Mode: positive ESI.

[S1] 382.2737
m/z:135.080 y:63 ann:C9H11O+;
m/z:155.086 y:41 ann:C12H11+;
m/z:171.080 y:83 ann:C12H11O+;
m/z:173.132 y:63 ann:C13H17+;
m/z:225.127 y:43 ann:C16H17O+;
m/z:291.174 y:81;
m/z:329.225 y:43 ann:C25H29+ (loss of 2 H2O + NH3);
m/z:347.236 y:1000 ann:C25H31O+ (loss of H2O + NH3);
m/z:365.247 y:139 ann:C25H33O2+ (loss of NH3);
m/z:382.274 y:115 ann:C25H36NO2+ (precursor)
-> Composition C25H36NO2+; not identified further. Likely class: Steroids and steroid derivatives. (p = 1.00). Eluted at 17.9 min.

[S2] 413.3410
m/z:81.070 y:315 ann:C6H9+;
m/z:95.086 y:393 ann:C7H11+;
m/z:107.086 y:245 ann:C8H11+;
m/z:109.101 y:405 ann:C8H13+;
m/z:119.086 y:249 ann:C9H11+;
m/z:121.101 y:370;
m/z:135.117 y:385 ann:C10H15+;
m/z:147.117 y:308 ann:C11H15+;
m/z:395.331 y:516 ann:C28H43O+ (loss of H2O);
m/z:413.343 y:1000 ann:C28H45O2+ (precursor)
-> Level 3: related to the [M+H-H2O]+ ion of 24(S)-hydroxycholesterol, CC(C)C(O)CCC(C)C1CCC2C3CC=C4CC(O)CCC4(C)C3CCC12C, with +CO (+27.9949 Da). Ion formula C28H45O2+. The link is tentative. Eluted at 17.9 min.

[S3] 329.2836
m/z:81.070 y:113 ann:C6H9+;
m/z:95.086 y:149 ann:C7H11+;
m/z:109.101 y:192 ann:C8H13+;
m/z:121.101 y:141;
m/z:135.117 y:224 ann:C10H15+;
m/z:189.164 y:106 ann:C14H21+;
m/z:203.180 y:129 ann:C15H23+;
m/z:271.241 y:105 ann:C20H31+ (loss of C3H6O);
m/z:311.273 y:326 ann:C23H35+ (loss of H2O);
m/z:329.283 y:1000 ann:C23H37O+ (precursor)
-> Composition C23H37O+; not identified further. (p = 0.99). Eluted at 18.0 min.

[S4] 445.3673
m/z:97.101 y:200 ann:C7H13+;
m/z:121.101 y:204;
m/z:123.117 y:223 ann:C9H15+;
m/z:161.132 y:181 ann:C12H17+;
m/z:223.169 y:168 ann:C14H23O2+;
m/z:231.210 y:213 ann:C17H27+;
m/z:285.221 y:171 ann:C20H29O+;
m/z:409.346 y:553 ann:C29H45O+ (loss of 2 H2O);
m/z:427.357 y:795 ann:C29H47O2+ (loss of H2O);
m/z:445.367 y:1000 ann:C29H49O3+ (precursor)
-> Composition C29H49O3+; not identified further. (p = 0.99). Eluted at 18.0 min.

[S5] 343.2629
m/z:81.070 y:77 ann:C6H9+;
m/z:95.086 y:126 ann:C7H11+;
m/z:109.101 y:146 ann:C8H13+;
m/z:121.101 y:82;
m/z:135.117 y:77 ann:C10H15+;
m/z:149.132 y:126 ann:C11H17+;
m/z:165.091 y:91 ann:C10H13O2+;
m/z:177.163 y:122 ann:C13H21+;
m/z:325.252 y:347 ann:C23H33O+ (loss of H2O);
m/z:343.262 y:1000 ann:C23H35O2+ (precursor)
-> Composition C23H35O2+; not identified further. (p = 0.99). Eluted at 18.0 min.

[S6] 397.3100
m/z:81.070 y:133 ann:C6H9+;
m/z:95.086 y:109 ann:C7H11+;
m/z:107.086 y:144 ann:C8H11+;
m/z:121.101 y:103;
m/z:147.117 y:104 ann:C11H15+;
m/z:149.132 y:140 ann:C11H17+;
m/z:159.117 y:105 ann:C12H15+;
m/z:187.148 y:117 ann:C14H19+;
m/z:189.163 y:112 ann:C14H21+;
m/z:397.309 y:1000 ann:C27H41O2+ (precursor)
-> Composition C27H41O2+; not identified further. (p = 0.98). Eluted at 18.1 min.

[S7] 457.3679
m/z:95.086 y:129 ann:C7H11+;
m/z:107.086 y:152 ann:C8H11+;
m/z:109.101 y:135 ann:C8H13+;
m/z:133.101 y:113 ann:C10H13+;
m/z:135.117 y:198 ann:C10H15+;
m/z:163.148 y:99 ann:C12H19+;
m/z:179.106 y:1000 ann:C11H15O2+;
m/z:237.148 y:509 ann:C14H21O3+;
m/z:267.174 y:87;
m/z:457.368 y:737 ann:C30H49O3+ (precursor)
-> Composition C30H49O3+; not identified further. (p = 1.00). Eluted at 18.2 min.

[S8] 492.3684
m/z:196.133 y:54 ann:C11H18NO2+;
m/z:236.128 y:127 ann:C13H18NO3+;
m/z:456.346 y:56 ann:C29H46NO3+ (loss of 2 H2O);
m/z:474.357 y:1000 ann:C29H48NO4+ (loss of H2O);
m/z:492.368 y:775 ann:C29H50NO5+ (precursor)
-> Composition C29H50NO5+; not identified further. (p = 0.99). Eluted at 18.2 min.

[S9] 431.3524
m/z:95.086 y:410 ann:C7H11+;
m/z:107.086 y:317 ann:C8H11+;
m/z:109.101 y:421 ann:C8H13+;
m/z:121.101 y:231;
m/z:149.132 y:238 ann:C11H17+;
m/z:173.132 y:376 ann:C13H17+;
m/z:191.143 y:446;
m/z:209.153 y:1000 ann:C13H21O2+;
m/z:413.343 y:323;
m/z:431.353 y:599 ann:C28H47O3+ (precursor)
-> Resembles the [M+H-H2O]+ spectrum of 24(S)-hydroxycholesterol (CC(C)C(O)CCC(C)C1CCC2C3CC=C4CC(O)CCC4(C)C3CCC12C, m/z 385.3465); the precursor differs by +CH2O2. That gives C28H47O3+. The scaffold is a hypothesis. Eluted at 18.3 min.

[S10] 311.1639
m/z:135.044 y:202 ann:C8H7O2+ methylenedioxybenzyl or methoxybenzoyl;
m/z:161.096 y:293 ann:C11H13O+ (piece *C(=O)c1ccc(C(C)(C)C)cc1);
m/z:177.055 y:49 ann:C10H9O3+ (piece *C(=O)CC(=O)c1ccc(OC)cc1);
m/z:203.106 y:17 ann:C13H15O2+ (piece *C(=O)CC(=O)c1ccc(C(C)(C)C)cc1);
m/z:255.101 y:22 ann:C16H15O3+ (piece *c1ccc(C(=O)CC(=O)c2ccc(OC)cc2)cc1);
m/z:311.164 y:1000 ann:C20H23O3+ (precursor)
-> Neutral formula C20H22O3 ([M+H]+); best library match Avobenzone, SMILES COc1ccc(C(=O)CC(=O)c2ccc(C(C)(C)C)cc2)cc1. Class: Phenylpropanoids and polyketides > Linear 1,3-diarylpropanoids. Eluted at 18.3 min.

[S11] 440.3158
m/z:95.086 y:47 ann:C7H11+;
m/z:109.101 y:123 ann:C8H13+;
m/z:155.085 y:49 ann:C12H11+;
m/z:173.095 y:42 ann:C12H13O+;
m/z:267.174 y:163 ann:C19H23O+;
m/z:314.668 y:43;
m/z:377.280 y:73;
m/z:387.269 y:115 ann:C28H35O+ (loss of 2 H2O + NH3);
m/z:405.279 y:575 ann:C28H37O2+ (loss of H2O + NH3);
m/z:423.289 y:1000 ann:C28H39O3+ (loss of NH3)
-> Composition C28H42NO3+; not identified further. Likely class: Steroids and steroid derivatives. (p = 0.99). Eluted at 18.3 min.

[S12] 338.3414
m/z:57.071 y:63 ann:C4H9+;
m/z:69.070 y:72 ann:C5H9+;
m/z:83.086 y:78 ann:C6H11+;
m/z:95.086 y:54 ann:C7H11+;
m/z:97.101 y:91 ann:C7H13+;
m/z:111.117 y:56 ann:C8H15+;
m/z:135.117 y:50 ann:C10H15+;
m/z:303.304 y:88 ann:C22H39+ (loss of H2O + NH3);
m/z:321.315 y:151 ann:C22H41O+ (loss of NH3);
m/z:338.341 y:1000 ann:C22H44NO+ (precursor)
-> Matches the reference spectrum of FA 22:1 amide: C22H43NO, ion [M+H]+. Eluted at 18.4 min.

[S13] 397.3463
m/z:95.086 y:197 ann:C7H11+;
m/z:109.101 y:176 ann:C8H13+;
m/z:113.096 y:226 ann:C7H13O+;
m/z:133.101 y:149 ann:C10H13+;
m/z:135.117 y:155 ann:C10H15+;
m/z:147.116 y:209 ann:C11H15+;
m/z:159.117 y:147 ann:C12H15+;
m/z:161.132 y:172 ann:C12H17+;
m/z:379.336 y:428 ann:C28H43+ (loss of H2O);
m/z:397.345 y:1000 ann:C28H45O+ (precursor)
-> Composition C28H45O+; not identified further. Likely class: Steroids and steroid derivatives. (p = 1.00). Eluted at 18.4 min.

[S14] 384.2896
m/z:137.096 y:75 ann:C9H13O+;
m/z:173.132 y:55 ann:C13H17+;
m/z:201.127 y:41 ann:C14H17O+;
m/z:227.143 y:55 ann:C16H19O+;
m/z:293.189 y:111;
m/z:331.242 y:151 ann:C25H31+ (loss of 2 H2O + NH3);
m/z:349.252 y:1000 ann:C25H33O+ (loss of H2O + NH3);
m/z:367.262 y:186 ann:C25H35O2+ (loss of NH3);
m/z:384.290 y:285 ann:C25H38NO2+ (precursor)
-> Composition C25H38NO2+; not identified further. (p = 0.96). Eluted at 18.5 min.

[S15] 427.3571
m/z:95.086 y:235 ann:C7H11+;
m/z:109.101 y:244 ann:C8H13+;
m/z:123.117 y:153 ann:C9H15+;
m/z:147.117 y:145 ann:C11H15+;
m/z:149.132 y:254 ann:C11H17+;
m/z:161.132 y:156 ann:C12H17+;
m/z:163.148 y:158 ann:C12H19+;
m/z:191.179 y:149 ann:C14H23+;
m/z:409.346 y:482 ann:C29H45O+ (loss of H2O);
m/z:427.355 y:1000 ann:C29H47O2+ (precursor)
-> Composition C29H47O2+; not identified further. (p = 0.97). Eluted at 18.5 min.

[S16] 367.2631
m/z:85.065 y:60 ann:C5H9O+;
m/z:97.065 y:92 ann:C6H9O+;
m/z:137.096 y:91 ann:C9H13O+;
m/z:209.132 y:61 ann:C16H17+;
m/z:251.178 y:81;
m/z:269.189 y:592 ann:C19H25O+ (loss of C6H10O);
m/z:297.221 y:127 ann:C21H29O+ (loss of C4H6O);
m/z:331.242 y:113 ann:C25H31+ (loss of 2 H2O);
m/z:349.252 y:479 ann:C25H33O+ (loss of H2O);
m/z:367.262 y:1000 ann:C25H35O2+ (precursor)
-> Composition C25H35O2+; not identified further. (p = 0.99) Co-elutes with S14, which gives this ion as a fragment: possibly formed in the source. Eluted at 18.5 min.

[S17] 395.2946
m/z:95.086 y:83 ann:C7H11+;
m/z:107.086 y:63 ann:C8H11+;
m/z:109.102 y:88 ann:C8H13+;
m/z:123.117 y:187 ann:C9H15+;
m/z:149.132 y:65 ann:C11H17+;
m/z:227.143 y:95 ann:C16H19O+;
m/z:243.174 y:107 ann:C17H23O+;
m/z:269.189 y:67 ann:C19H25O+;
m/z:377.283 y:116 ann:C27H37O+ (loss of H2O);
m/z:395.293 y:1000 ann:C27H39O2+ (precursor)
-> Ion formula probably C27H39O2+. (p = 0.88). Eluted at 18.6 min.
Possible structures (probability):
- Calcipotriol, C=C1C(=CC=C2CCCC3(C)C2CCC3C(C)C=CC(O)C2CC2)CC(O)CC1O as [M+H-H2O]+ 0.33
- C=C1CCC(O)CC1=CC=C1CCCC2(C)C(C(C)CC#CC(C)(C)O)=CCC12 as [M+H]+ 0.04
- C=C1C(=CC=C2CCCC3(C)C(C(C)CC#CC(C)(C)O)=CCC23)CCCC1O as [M+H]+ 0.04
- other 0.59

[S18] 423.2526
m/z:135.080 y:73 ann:C9H11O+;
m/z:139.075 y:40 ann:C8H11O2+;
m/z:155.085 y:110 ann:C12H11+;
m/z:171.080 y:107 ann:C12H11O+;
m/z:181.086 y:100 ann:C10H13O3+;
m/z:249.164 y:66 ann:C19H21+;
m/z:267.174 y:1000 ann:C19H23O+;
m/z:423.252 y:814 ann:C27H35O4+ (precursor)
-> Composition C27H35O4+; not identified further. Likely class: Steroids and steroid derivatives. (p = 0.97). Eluted at 18.6 min.

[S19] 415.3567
m/z:81.070 y:511 ann:C6H9+;
m/z:95.086 y:828 ann:C7H11+;
m/z:109.101 y:894 ann:C8H13+;
m/z:121.101 y:1000;
m/z:135.117 y:418 ann:C10H15+;
m/z:149.132 y:414 ann:C11H17+;
m/z:175.148 y:745 ann:C13H19+;
m/z:189.163 y:449 ann:C14H21+;
m/z:397.347 y:569 ann:C28H45O+ (loss of H2O);
m/z:415.357 y:941 ann:C28H47O2+ (precursor)
-> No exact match. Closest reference: 24(S)-hydroxycholesterol, CC(C)C(O)CCC(C)C1CCC2C3CC=C4CC(O)CCC4(C)C3CCC12C ([M+H-H2O]+ 385.3465), shifted by +30.0106 (+CH2O). Ion formula C28H47O2+. The scaffold is a hypothesis. Eluted at 18.6 min.

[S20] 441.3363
m/z:95.086 y:72 ann:C7H11+;
m/z:107.086 y:62 ann:C8H11+;
m/z:109.101 y:61 ann:C8H13+;
m/z:121.101 y:38;
m/z:287.200 y:48 ann:C19H27O2+;
m/z:301.216 y:445 ann:C20H29O2+;
m/z:406.281 y:51;
m/z:423.320 y:85;
m/z:424.291 y:121;
m/z:441.334 y:1000 ann:C29H45O3+ (precursor)
-> Composition C29H45O3+; not identified further. (p = 0.96). Eluted at 18.7 min.

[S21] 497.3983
m/z:81.070 y:577 ann:C6H9+;
m/z:95.086 y:752 ann:C7H11+;
m/z:107.086 y:605 ann:C8H11+;
m/z:109.101 y:651 ann:C8H13+;
m/z:121.101 y:803;
m/z:133.101 y:600 ann:C10H13+;
m/z:135.117 y:497 ann:C10H15+;
m/z:149.132 y:543 ann:C11H17+;
m/z:209.153 y:553;
m/z:479.389 y:1000 ann:C33H51O2+ (loss of H2O)
-> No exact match. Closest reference: a known compound, CC(=CCCC(C)C1CCC2(C)C3=CCC4C(C)(C)C(=O)CCC4(C)C3CCC12C)C(=O)O ([M+H]+ 455.3520), shifted by +42.0470 (+C3H6). Likely C33H52O3, observed as [M+H]+. The formula is firmer than the structure. Eluted at 18.7 min.

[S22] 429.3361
m/z:81.070 y:327 ann:C6H9+;
m/z:95.086 y:487 ann:C7H11+;
m/z:109.101 y:441 ann:C8H13+;
m/z:119.086 y:398 ann:C9H11+;
m/z:121.101 y:354;
m/z:127.112 y:482 ann:C8H15O+;
m/z:133.101 y:345 ann:C10H13+;
m/z:135.116 y:330 ann:C10H15+;
m/z:147.116 y:342 ann:C11H15+;
m/z:411.325 y:1000 ann:C28H43O2+ (loss of H2O)
-> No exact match. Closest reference: 24-oxocholesterol (LMST01010133), CC(C)C(=O)CCC(C)C1CCC2C3CC=C4CC(O)CCC4(C)C3CCC12C ([M+H-H2O]+ 383.3308), shifted by +46.0055 (+CH2O2). Ion formula C28H45O3+. The scaffold is a hypothesis. Eluted at 18.8 min.

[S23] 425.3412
m/z:69.070 y:117 ann:C5H9+;
m/z:95.086 y:90 ann:C7H11+;
m/z:107.086 y:108 ann:C8H11+;
m/z:109.101 y:76 ann:C8H13+;
m/z:159.080 y:119 ann:C11H11O+;
m/z:285.221 y:138 ann:C20H29O+;
m/z:299.200 y:360 ann:C20H27O2+;
m/z:301.216 y:575 ann:C20H29O2+;
m/z:407.330 y:95 ann:C29H43O+ (loss of H2O);
m/z:425.339 y:1000 ann:C29H45O2+ (precursor)
-> Composition C29H45O2+; not identified further. (p = 0.98). Eluted at 18.8 min.

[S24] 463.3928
m/z:81.070 y:96 ann:C6H9+;
m/z:95.086 y:136 ann:C7H11+;
m/z:109.101 y:111 ann:C8H13+;
m/z:121.101 y:95;
m/z:135.117 y:77 ann:C10H15+;
m/z:159.117 y:72 ann:C12H15+;
m/z:161.132 y:73 ann:C12H17+;
m/z:337.288 y:79 ann:C25H37+;
m/z:445.383 y:74 ann:C33H49+ (loss of H2O);
m/z:463.393 y:1000 ann:C33H51O+ (precursor)
-> Composition C33H51O+; not identified further. This ion alone may not settle the call. (p = 0.92). Eluted at 18.9 min.

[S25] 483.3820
m/z:81.070 y:61 ann:C6H9+;
m/z:95.086 y:76 ann:C7H11+;
m/z:109.101 y:66 ann:C8H13+;
m/z:121.101 y:52;
m/z:149.132 y:102 ann:C11H17+;
m/z:163.149 y:50 ann:C12H19+;
m/z:191.179 y:51 ann:C14H23+;
m/z:203.180 y:51 ann:C15H23+;
m/z:217.195 y:101 ann:C16H25+;
m/z:483.381 y:1000 ann:C32H51O3+ (precursor)
-> Composition C32H51O3+; not identified further. (p = 0.91). Eluted at 18.9 min.

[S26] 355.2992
m/z:81.070 y:215 ann:C6H9+;
m/z:95.086 y:163 ann:C7H11+;
m/z:109.101 y:111 ann:C8H13+;
m/z:121.101 y:151;
m/z:149.132 y:252 ann:C11H17+;
m/z:163.148 y:182 ann:C12H19+;
m/z:189.164 y:168 ann:C14H21+;
m/z:191.179 y:194 ann:C14H23+;
m/z:337.288 y:257 ann:C25H37+ (loss of H2O);
m/z:355.299 y:1000 ann:C25H39O+ (precursor)
-> Composition C25H39O+; not identified further. (p = 0.98). Eluted at 18.9 min.

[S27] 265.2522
m/z:69.070 y:105 ann:C5H9+;
m/z:81.070 y:121 ann:C6H9+;
m/z:83.086 y:161 ann:C6H11+;
m/z:95.086 y:155 ann:C7H11+;
m/z:97.101 y:181 ann:C7H13+;
m/z:109.101 y:91 ann:C8H13+;
m/z:111.117 y:99 ann:C8H15+;
m/z:135.117 y:101 ann:C10H15+;
m/z:247.242 y:250 ann:C18H31+ (loss of H2O);
m/z:265.252 y:1000 ann:C18H33O+ (precursor)
-> [M+H-H2O]+ of FA 18:1, C18H34O2; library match, given at the level the spectrum supports. Eluted at 19.1 min.

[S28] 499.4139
m/z:81.070 y:444 ann:C6H9+;
m/z:95.086 y:624 ann:C7H11+;
m/z:107.086 y:455 ann:C8H11+;
m/z:109.101 y:541 ann:C8H13+;
m/z:121.101 y:684;
m/z:135.117 y:443 ann:C10H15+;
m/z:149.132 y:608 ann:C11H17+;
m/z:175.148 y:396 ann:C13H19+;
m/z:481.408 y:647;
m/z:499.412 y:1000 ann:C33H55O3+ (precursor)
-> Composition C33H55O3+; not identified further. (p = 0.97). Eluted at 19.1 min.

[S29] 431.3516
m/z:95.086 y:294 ann:C7H11+;
m/z:121.101 y:482;
m/z:127.112 y:520 ann:C8H15O+;
m/z:135.117 y:269 ann:C10H15+;
m/z:139.112 y:315 ann:C9H15O+;
m/z:155.106 y:326 ann:C9H15O2+;
m/z:183.138 y:262 ann:C11H19O2+;
m/z:395.331 y:281 ann:C28H43O+ (loss of 2 H2O);
m/z:413.341 y:404 ann:C28H45O2+ (loss of H2O);
m/z:431.352 y:1000 ann:C28H47O3+ (precursor)
-> Composition C28H47O3+; not identified further. (p = 0.98). Eluted at 19.1 min.

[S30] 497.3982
m/z:81.070 y:540 ann:C6H9+;
m/z:95.086 y:694 ann:C7H11+;
m/z:107.086 y:464 ann:C8H11+;
m/z:109.101 y:557 ann:C8H13+;
m/z:121.101 y:472;
m/z:133.101 y:411 ann:C10H13+;
m/z:135.117 y:516 ann:C10H15+;
m/z:147.116 y:462 ann:C11H15+;
m/z:149.132 y:445 ann:C11H17+;
m/z:479.390 y:1000 ann:C33H51O2+ (loss of H2O)
-> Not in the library, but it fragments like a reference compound (CC(=CCCC(C)C1CCC2(C)C3=CCC4C(C)(C)C(=O)CCC4(C)C3CCC12C)C(=O)O) offset by +42.0470 = +C3H6. Formula C33H52O3, [M+H]+. The formula is firmer than the structure. Eluted at 19.2 min.

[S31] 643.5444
m/z:81.070 y:372 ann:C6H9+;
m/z:95.086 y:527 ann:C7H11+;
m/z:107.086 y:339 ann:C8H11+;
m/z:109.101 y:436 ann:C8H13+;
m/z:121.101 y:371;
m/z:135.117 y:368 ann:C10H15+;
m/z:147.117 y:251 ann:C11H15+;
m/z:149.132 y:233 ann:C11H17+;
m/z:625.534 y:455 ann:C45H69O+ (loss of H2O);
m/z:643.546 y:1000 ann:C45H71O2+ (precursor)
-> The ion is best explained as C45H71O2+. Eluted at 19.2 min.

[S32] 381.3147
m/z:81.070 y:151 ann:C6H9+;
m/z:147.117 y:113 ann:C11H15+;
m/z:149.132 y:134 ann:C11H17+;
m/z:159.117 y:117 ann:C12H15+;
m/z:161.132 y:128 ann:C12H17+;
m/z:163.148 y:153 ann:C12H19+;
m/z:189.163 y:126 ann:C14H21+;
m/z:201.163 y:117 ann:C15H21+;
m/z:363.304 y:247 ann:C27H39+ (loss of H2O);
m/z:381.314 y:1000 ann:C27H41O+ (precursor)
-> Ion formula probably C27H41O+. (p = 0.76). Eluted at 19.3 min.

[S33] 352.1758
m/z:69.070 y:137 ann:C5H9+;
m/z:83.086 y:83 ann:C6H11+;
m/z:97.101 y:86 ann:C7H13+;
m/z:111.117 y:89 ann:C8H15+;
m/z:167.993 y:734 ann:C7H6NS2+;
m/z:329.323 y:46;
m/z:334.165 y:1000 ann:C19H28NS2+ (loss of H2O);
m/z:352.176 y:389 ann:C19H30NOS2+ (precursor)
-> C19H30NOS2+; most likely C19H29NOS2 as [M+H]+. No structure assigned. Likely class: Benzothiazoles. (p = 0.95). Eluted at 19.4 min.
Possible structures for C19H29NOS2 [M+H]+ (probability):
- 1-(1,3-benzothiazol-2-ylsulfanyl)dodecan-2-ol, CCCCCCCCCCC(O)CSc1nc2ccccc2s1 0.47
- CCCCCCCCCC(C)(O)CSc1nc2ccccc2s1 (in silico) 0.03
- other 0.50

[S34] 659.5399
m/z:81.070 y:466 ann:C6H9+;
m/z:95.086 y:473 ann:C7H11+;
m/z:107.086 y:416 ann:C8H11+;
m/z:109.101 y:501 ann:C8H13+;
m/z:121.101 y:450;
m/z:135.117 y:389 ann:C10H15+;
m/z:147.117 y:333 ann:C11H15+;
m/z:149.132 y:329 ann:C11H17+;
m/z:641.528 y:595 ann:C45H69O2+ (loss of H2O);
m/z:659.543 y:1000 ann:C45H71O3+ (precursor)
-> Level 4: C45H71O3+. Eluted at 19.4 min.

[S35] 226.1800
m/z:67.055 y:230 ann:C5H7+;
m/z:81.070 y:646 ann:C6H9+;
m/z:95.086 y:585 ann:C7H11+;
m/z:107.086 y:398 ann:C8H11+;
m/z:131.086 y:221 ann:C10H11+ (loss of C3H13NO2);
m/z:163.148 y:403 ann:C12H19+ (loss of CH5NO2);
m/z:173.132 y:1000 ann:C13H17+ (loss of 2 H2O + NH3);
m/z:191.143 y:349 ann:C13H19O+ (loss of H2O + NH3);
m/z:209.153 y:423 ann:C13H21O2+ (loss of NH3);
m/z:226.180 y:890 ann:C13H24NO2+ (precursor)
-> Composition C13H24NO2+; not identified further. (p = 0.98). Eluted at 19.5 min.

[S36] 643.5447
m/z:81.070 y:330 ann:C6H9+;
m/z:95.086 y:404 ann:C7H11+;
m/z:107.086 y:279 ann:C8H11+;
m/z:109.101 y:314 ann:C8H13+;
m/z:121.101 y:312;
m/z:135.117 y:300 ann:C10H15+;
m/z:147.117 y:223 ann:C11H15+;
m/z:149.132 y:233 ann:C11H17+;
m/z:625.535 y:358 ann:C45H69O+ (loss of H2O);
m/z:643.544 y:1000 ann:C45H71O2+ (precursor)
-> Formula only (level 4): ion C45H71O2+; adduct uncertain. Eluted at 19.6 min.

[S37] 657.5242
m/z:81.070 y:276 ann:C6H9+;
m/z:93.070 y:224 ann:C7H9+;
m/z:95.086 y:353 ann:C7H11+;
m/z:107.086 y:333 ann:C8H11+;
m/z:109.101 y:322 ann:C8H13+;
m/z:121.101 y:307;
m/z:135.117 y:258 ann:C10H15+;
m/z:147.116 y:234 ann:C11H15+;
m/z:639.513 y:404 ann:C45H67O2+ (loss of H2O);
m/z:657.525 y:1000 ann:C45H69O3+ (precursor)
-> Level 4: C45H69O3+. Eluted at 19.6 min.

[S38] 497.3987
m/z:81.070 y:160 ann:C6H9+;
m/z:95.086 y:194 ann:C7H11+;
m/z:107.086 y:162 ann:C8H11+;
m/z:109.101 y:185 ann:C8H13+;
m/z:121.101 y:256;
m/z:135.117 y:163 ann:C10H15+;
m/z:149.096 y:137 ann:C10H13O+;
m/z:149.132 y:130 ann:C11H17+;
m/z:479.389 y:257 ann:C33H51O2+ (loss of H2O);
m/z:497.402 y:1000 ann:C33H53O3+ (precursor)
-> Level 3: related to the [M+H]+ ion of 22-Hydoxy-2-hopen-1-one, CC(C)(O)C1CCC2(C)C1CCC1(C)C2CCC2C3(C)C(=O)C=CC(C)(C)C3CCC21C, with +C3H4O (+56.0262 Da). Ion C33H53O3+, neutral C33H52O3. The scaffold is a hypothesis. Eluted at 19.7 min.

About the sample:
Organism: Solanum capsicoides
Mass spectrometer: Q Exactive Plus
Preparation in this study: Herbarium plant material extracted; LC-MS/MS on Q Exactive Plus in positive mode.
Sample: material: herbarium plant specimen; method: positive mode, Q Exactive Plus
Title: RFA Herbarium Solanum samples 2018
